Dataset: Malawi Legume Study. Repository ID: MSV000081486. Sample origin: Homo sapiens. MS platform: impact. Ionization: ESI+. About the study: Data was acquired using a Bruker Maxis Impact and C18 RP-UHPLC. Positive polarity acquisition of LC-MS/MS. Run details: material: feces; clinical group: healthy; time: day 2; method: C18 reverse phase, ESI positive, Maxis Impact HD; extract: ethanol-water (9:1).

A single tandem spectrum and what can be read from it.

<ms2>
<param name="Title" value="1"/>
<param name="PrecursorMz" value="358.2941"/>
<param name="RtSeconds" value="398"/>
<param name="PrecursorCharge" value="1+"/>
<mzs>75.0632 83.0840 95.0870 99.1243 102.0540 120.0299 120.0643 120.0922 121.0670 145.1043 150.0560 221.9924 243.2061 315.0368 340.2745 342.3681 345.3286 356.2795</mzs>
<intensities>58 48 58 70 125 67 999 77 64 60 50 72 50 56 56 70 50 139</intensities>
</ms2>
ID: Composition C20H40NO4+; not identified further.
Assigned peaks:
  83.0840 C6H11+
  102.0540 C4H8NO2+
  120.0299 C3H6NO4+
  120.0643 C4H10NO3+
